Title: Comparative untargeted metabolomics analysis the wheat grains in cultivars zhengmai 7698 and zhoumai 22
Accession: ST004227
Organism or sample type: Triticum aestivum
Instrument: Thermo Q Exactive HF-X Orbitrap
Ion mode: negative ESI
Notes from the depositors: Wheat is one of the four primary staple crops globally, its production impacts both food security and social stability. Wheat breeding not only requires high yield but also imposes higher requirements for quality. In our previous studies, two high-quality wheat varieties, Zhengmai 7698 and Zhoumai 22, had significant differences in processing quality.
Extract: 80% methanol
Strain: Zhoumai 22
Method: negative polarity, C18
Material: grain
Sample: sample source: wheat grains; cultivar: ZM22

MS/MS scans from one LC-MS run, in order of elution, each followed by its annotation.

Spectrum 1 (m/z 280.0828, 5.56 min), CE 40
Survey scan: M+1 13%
strong (>30%): 109.0158 [C5H3NO2-•] 147.0442 [C9H7O2-] 164.0708 [C9H10NO2-] 244.0616 262.0724
medium (5-30%): 72.0085 [C2H2NO2-] 91.0552 [C7H7-] 118.0653 [C8H8N-] 174.0942 176.0709 [C10H10NO2-] 218.0847
weak (<5%): 59.0129 [C2H3O2-] 70.0291 71.0129 96.0086 99.0084 [C4H3O3-] 114.0192 [C4H4NO3-] 127.8430 141.8423 152.0209 200.0732 239.9991
ID: Likely formula C13H15NO6 ([M-H]-, ion C13H14NO6-). (p = 1.00).
Structure candidates for C13H15NO6 [M-H]-, most likely first: O=C(O)CC(O)C(=O)NC(Cc1ccccc1)C(=O)O (in silico) 12%; O=C(CC(O)C(=O)O)NC(Cc1ccccc1)C(=O)O (in silico) 7%; none of these 81%

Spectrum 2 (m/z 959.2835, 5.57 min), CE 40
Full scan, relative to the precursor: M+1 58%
strong (>30%): 149.0240 [C8H5O3-] 175.0035 190.0266 [C10H6O4-•] 205.0503 [C11H9O4-] 223.0610 265.0712 300.9867 [C3H9O16-] 735.2161
medium (5-30%): 119.0134 147.0093 164.0491 191.0362 289.0768 [C8H17O11-] 325.0959 427.1307 [C30H19O3-] 529.7685 541.1224 [C16H29O20-] 795.6796
ID: The ion is C45H51O23-. Likely class: Cinnamic acids and derivatives. (p = 0.96)

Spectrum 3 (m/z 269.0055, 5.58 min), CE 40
strong (>30%): 96.9590 116.9947 [C5F3-] 144.9897 154.9919 164.9962 182.9867 185.0026 248.9817
medium (5-30%): 59.0128 [C2H3O2-] 92.9945 [C3F3-] 108.9896 [C3F3O-] 132.9896 [C5F3O-] 137.0012 142.9934 152.9974 [C2H2F5O2-] 161.0040 163.0007 [C3H3F4O3-] 180.9924 [C3H2F5O3- loss of C4H2F2] 188.9963 [C5H2F5O2- loss of C2H2F2O] 193.0860 200.9988 [C3H3F6O3- loss of C4HF] 201.1155 205.0116 209.0062 209.0644 220.9831 [C6F7O- loss of CH4O2] 228.9896 249.0048
ID: The ion is C7H4F7O3-. (p = 0.90)

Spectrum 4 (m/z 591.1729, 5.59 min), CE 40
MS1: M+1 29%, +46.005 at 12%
strong (>30%): 175.0030 190.0266 [C10H6O4-•] 205.0502 [C11H9O4-] 367.1034
medium (5-30%): 149.0235 [C8H5O3-] 164.0472 [C9H8O3-•] 223.0608 247.0607 265.0721 325.0931 591.1667 [C28H31O14- (precursor)]
weak (<5%): 59.0126 71.0131 119.0138 147.0083 163.0399 179.0727 189.9989 191.0342 [C10H7O4-] 205.0188 205.0292 206.0580 208.0373 221.0818 295.0854 300.9756 385.1184 429.1802
ID: The ion is C28H31O14-. Likely class: Cinnamic acids and derivatives. (p = 1.00)

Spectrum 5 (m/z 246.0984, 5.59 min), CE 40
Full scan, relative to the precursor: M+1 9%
strong (>30%): 109.0157 [C5H3NO2-•] 130.0863 [C6H12NO2-] 210.0767 [C10H12NO4- loss of 2 H2O] 228.0875
medium (5-30%): 71.0127 [C3H3O2-] 140.1073 [C8H14NO-] 142.0863 [C7H12NO2-] 166.0865 [C9H12NO2- loss of CH4O4] 184.0991 246.0978 [C10H16NO6- (precursor)]
weak (<5%): 59.0132 72.0448 74.0239 96.0091 98.0244 111.0318 114.0194 114.0914 [C6H12NO-] 138.0925 156.1034 168.0676 184.0778 186.0788 202.0892 204.0872 205.9970 210.0548 226.0033
ID: Likely formula C10H17NO6 ([M-H]-, ion C10H16NO6-). (p = 0.99).
Structure candidates for C10H17NO6 [M-H]-, most likely first: CCC(C)C(NC(=O)CC(O)C(=O)O)C(=O)O 23%; CCC(C)C(NC(=O)C(O)CC(=O)O)C(=O)O (in silico) 5%; none of these 72%
